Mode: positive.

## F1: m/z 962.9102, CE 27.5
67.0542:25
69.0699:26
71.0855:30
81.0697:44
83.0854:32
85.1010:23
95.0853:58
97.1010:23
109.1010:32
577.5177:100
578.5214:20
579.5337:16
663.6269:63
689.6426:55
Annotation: triacylglycerol; TG 58:1; C61H116O6; [M+NH4]+. Sum composition; the individual chains are not resolved.
Peak assignments: m/z 67.0542 C5H7+; m/z 69.0699 C5H9+; m/z 71.0855 C5H11+; m/z 81.0697 C6H9+; m/z 83.0854 C6H11+; m/z 85.1010 C6H13+; m/z 95.0853 C7H11+; m/z 97.1010 C7H13+; m/z 109.1010 C8H13+; m/z 577.5177 C37H69O4+; m/z 579.5337 C37H71O4+; m/z 663.6269 C43H83O4+; m/z 689.6426 C45H85O4+

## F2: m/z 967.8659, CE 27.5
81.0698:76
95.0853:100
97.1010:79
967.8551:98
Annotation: Ion formula probably C61H116NaO6+.
Peak assignments: m/z 81.0698 C6H9+; m/z 95.0853 C7H11+; m/z 97.1010 C7H13+; m/z 967.8551 precursor

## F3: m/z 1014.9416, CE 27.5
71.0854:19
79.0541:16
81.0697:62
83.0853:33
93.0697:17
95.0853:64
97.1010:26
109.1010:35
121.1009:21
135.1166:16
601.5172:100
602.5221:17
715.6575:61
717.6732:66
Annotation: [M+NH4]+ of TG 62:3, C65H120O6 (rule-based lipid annotation).
Peak assignments: m/z 71.0854 C5H11+; m/z 79.0541 C6H7+; m/z 81.0697 C6H9+; m/z 83.0853 C6H11+; m/z 93.0697 C7H9+; m/z 95.0853 C7H11+; m/z 97.1010 C7H13+; m/z 109.1010 C8H13+; m/z 121.1009 C9H13+; m/z 135.1166 C10H15+; m/z 601.5172 C39H69O4+; m/z 715.6575 C47H87O4+; m/z 717.6732 C47H89O4+

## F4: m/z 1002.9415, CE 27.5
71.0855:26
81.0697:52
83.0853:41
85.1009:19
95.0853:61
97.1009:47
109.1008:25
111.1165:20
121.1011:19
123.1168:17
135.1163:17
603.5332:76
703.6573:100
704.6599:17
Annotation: Lipid: TG 61:2 (C64H120O6, [M+NH4]+).
Peak assignments: m/z 71.0855 C5H11+; m/z 81.0697 C6H9+; m/z 83.0853 C6H11+; m/z 85.1009 C6H13+; m/z 95.0853 C7H11+; m/z 97.1009 C7H13+; m/z 109.1008 C8H13+; m/z 111.1165 C8H15+; m/z 121.1011 C9H13+; m/z 123.1168 C9H15+; m/z 135.1163 C10H15+; m/z 603.5332 C39H71O4+; m/z 703.6573 C46H87O4+

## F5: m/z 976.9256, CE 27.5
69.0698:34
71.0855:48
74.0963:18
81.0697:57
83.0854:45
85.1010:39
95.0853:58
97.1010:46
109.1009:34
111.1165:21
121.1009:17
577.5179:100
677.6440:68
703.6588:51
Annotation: The ion is C62H122NO6+. Class: Glycerolipids. Confidence 0.99.
Peak assignments: m/z 69.0698 C5H9+; m/z 71.0855 C5H11+; m/z 81.0697 C6H9+; m/z 83.0854 C6H11+; m/z 85.1010 C6H13+; m/z 95.0853 C7H11+; m/z 97.1010 C7H13+; m/z 109.1009 C8H13+; m/z 111.1165 C8H15+; m/z 121.1009 C9H13+; m/z 577.5179 C37H69O4+; m/z 677.6440 C44H85O4+; m/z 703.6588 C46H87O4+

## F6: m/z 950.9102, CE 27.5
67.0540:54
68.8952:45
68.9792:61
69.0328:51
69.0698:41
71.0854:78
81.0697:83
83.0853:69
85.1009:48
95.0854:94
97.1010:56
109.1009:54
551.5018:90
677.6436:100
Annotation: triacylglycerol; TG 57:0; C60H116O6; [M+NH4]+. Only the total of carbons and double bonds is known.
Peak assignments: m/z 67.0540 C5H7+; m/z 69.0328 C4H5O+; m/z 69.0698 C5H9+; m/z 71.0854 C5H11+; m/z 81.0697 C6H9+; m/z 83.0853 C6H11+; m/z 85.1009 C6H13+; m/z 95.0854 C7H11+; m/z 97.1010 C7H13+; m/z 109.1009 C8H13+; m/z 551.5018 C35H67O4+; m/z 677.6436 C44H85O4+

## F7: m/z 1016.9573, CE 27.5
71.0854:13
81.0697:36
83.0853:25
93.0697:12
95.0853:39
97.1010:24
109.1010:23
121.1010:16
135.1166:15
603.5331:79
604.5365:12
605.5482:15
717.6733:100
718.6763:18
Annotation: triacylglycerol; TG 62:2; C65H122O6; [M+NH4]+. Sum composition; the individual chains are not resolved.
Peak assignments: m/z 71.0854 C5H11+; m/z 81.0697 C6H9+; m/z 83.0853 C6H11+; m/z 93.0697 C7H9+; m/z 95.0853 C7H11+; m/z 97.1010 C7H13+; m/z 109.1010 C8H13+; m/z 121.1010 C9H13+; m/z 135.1166 C10H15+; m/z 603.5331 C39H71O4+; m/z 605.5482 C39H73O4+; m/z 717.6733 C47H89O4+

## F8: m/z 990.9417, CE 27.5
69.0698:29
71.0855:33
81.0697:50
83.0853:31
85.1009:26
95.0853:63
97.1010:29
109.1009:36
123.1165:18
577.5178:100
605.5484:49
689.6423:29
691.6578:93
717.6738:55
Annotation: triacylglycerol; TG 60:1; C63H120O6; [M+NH4]+.
Peak assignments: m/z 69.0698 C5H9+; m/z 71.0855 C5H11+; m/z 81.0697 C6H9+; m/z 83.0853 C6H11+; m/z 85.1009 C6H13+; m/z 95.0853 C7H11+; m/z 97.1010 C7H13+; m/z 109.1009 C8H13+; m/z 123.1165 C9H15+; m/z 577.5178 C37H69O4+; m/z 605.5484 C39H73O4+; m/z 689.6423 C45H85O4+; m/z 691.6578 C45H87O4+; m/z 717.6738 C47H89O4+

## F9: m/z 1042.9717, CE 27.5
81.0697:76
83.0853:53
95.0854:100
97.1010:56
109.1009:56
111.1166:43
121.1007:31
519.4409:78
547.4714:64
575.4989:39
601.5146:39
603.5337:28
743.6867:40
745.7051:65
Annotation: Ion formula probably C67H128NO6+.
Peak assignments: m/z 81.0697 C6H9+; m/z 83.0853 C6H11+; m/z 95.0854 C7H11+; m/z 97.1010 C7H13+; m/z 109.1009 C8H13+; m/z 111.1166 C8H15+; m/z 121.1007 C9H13+; m/z 519.4409 C33H59O4+; m/z 603.5337 C39H71O4+; m/z 745.7051 C49H93O4+

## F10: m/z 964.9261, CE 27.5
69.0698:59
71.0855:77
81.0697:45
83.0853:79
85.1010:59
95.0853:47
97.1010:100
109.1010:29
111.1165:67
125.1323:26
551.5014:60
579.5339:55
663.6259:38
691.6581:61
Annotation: [M+NH4]+ of TG 58:0, C61H118O6 (rule-based lipid annotation).
Peak assignments: m/z 69.0698 C5H9+; m/z 71.0855 C5H11+; m/z 81.0697 C6H9+; m/z 83.0853 C6H11+; m/z 85.1010 C6H13+; m/z 95.0853 C7H11+; m/z 97.1010 C7H13+; m/z 109.1010 C8H13+; m/z 111.1165 C8H15+; m/z 125.1323 C9H17+; m/z 551.5014 C35H67O4+; m/z 579.5339 C37H71O4+; m/z 663.6259 C43H83O4+; m/z 691.6581 C45H87O4+

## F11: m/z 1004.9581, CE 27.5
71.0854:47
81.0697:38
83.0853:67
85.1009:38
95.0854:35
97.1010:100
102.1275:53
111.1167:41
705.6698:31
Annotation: The ion is C64H126NO6+. Confidence 0.94.
Peak assignments: m/z 71.0854 C5H11+; m/z 81.0697 C6H9+; m/z 83.0853 C6H11+; m/z 85.1009 C6H13+; m/z 95.0854 C7H11+; m/z 97.1010 C7H13+; m/z 111.1167 C8H15+

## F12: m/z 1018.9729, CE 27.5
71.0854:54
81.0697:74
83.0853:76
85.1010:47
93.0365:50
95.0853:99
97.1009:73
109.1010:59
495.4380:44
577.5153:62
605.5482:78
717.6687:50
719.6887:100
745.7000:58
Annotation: Ion formula probably C65H128NO6+.
Peak assignments: m/z 71.0854 C5H11+; m/z 81.0697 C6H9+; m/z 83.0853 C6H11+; m/z 85.1010 C6H13+; m/z 95.0853 C7H11+; m/z 97.1009 C7H13+; m/z 109.1010 C8H13+; m/z 605.5482 C39H73O4+; m/z 719.6887 C47H91O4+

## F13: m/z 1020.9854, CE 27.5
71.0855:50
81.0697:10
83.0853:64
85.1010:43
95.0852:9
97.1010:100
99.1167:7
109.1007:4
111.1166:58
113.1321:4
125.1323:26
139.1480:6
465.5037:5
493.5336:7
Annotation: Ion formula probably C65H130NO6+.
Peak assignments: m/z 71.0855 C5H11+; m/z 81.0697 C6H9+; m/z 83.0853 C6H11+; m/z 85.1010 C6H13+; m/z 95.0852 C7H11+; m/z 97.1010 C7H13+; m/z 99.1167 C7H15+; m/z 109.1007 C8H13+; m/z 111.1166 C8H15+; m/z 113.1321 C8H17+; m/z 125.1323 C9H17+; m/z 139.1480 C10H19+; m/z 493.5336 C34H69O+

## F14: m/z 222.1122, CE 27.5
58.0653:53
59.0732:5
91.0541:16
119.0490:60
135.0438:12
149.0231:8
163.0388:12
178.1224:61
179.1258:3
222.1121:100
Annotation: The ion is C12H16NO3+. Confidence 1.00.
Structure candidates for C12H16NO3 [M]+, most likely first: C[N+](C)(C)CC(=O)c1ccc(C(=O)O)cc1 (in silico) (0.09); C[N+](C)(C)C(C(=O)O)C(=O)c1ccccc1 (in silico) (0.07); something else (0.84)
Peak assignments: m/z 58.0653 C3H8N+; m/z 91.0541 C7H7+; m/z 119.0490 C8H7O+; m/z 135.0438 C8H7O2+ (loss of C4H9NO); m/z 149.0231 C8H5O3+ (loss of C4H11N); m/z 163.0388 C9H7O3+ (loss of C3H9N); m/z 178.1224 C11H16NO+ (loss of CO2); m/z 222.1121 precursor

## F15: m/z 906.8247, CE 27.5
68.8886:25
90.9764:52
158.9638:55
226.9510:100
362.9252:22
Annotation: Unknown.

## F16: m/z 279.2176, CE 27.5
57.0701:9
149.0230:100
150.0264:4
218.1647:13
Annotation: No confident match or formula.

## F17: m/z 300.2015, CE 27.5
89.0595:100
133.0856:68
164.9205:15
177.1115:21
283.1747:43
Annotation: Best structure, with high confidence: Hexaethylene glycol, OCCOCCOCCOCCOCCOCCO (C12H26O7, [M+NH4]+). Class: Organooxygen compounds. Confidence 0.94.
Structure candidates for C12H26O7 [M+NH4]+, most likely first: Hexaethylene glycol, OCCOCCOCCOCCOCCOCCO (0.94); something else (0.06)
Peak assignments: m/z 89.0595 C4H9O2+ (piece *CCOCCO); m/z 133.0856 C6H13O3+ (piece *CCOCCOCCO); m/z 283.1747 C12H27O7+ (loss of NH3)
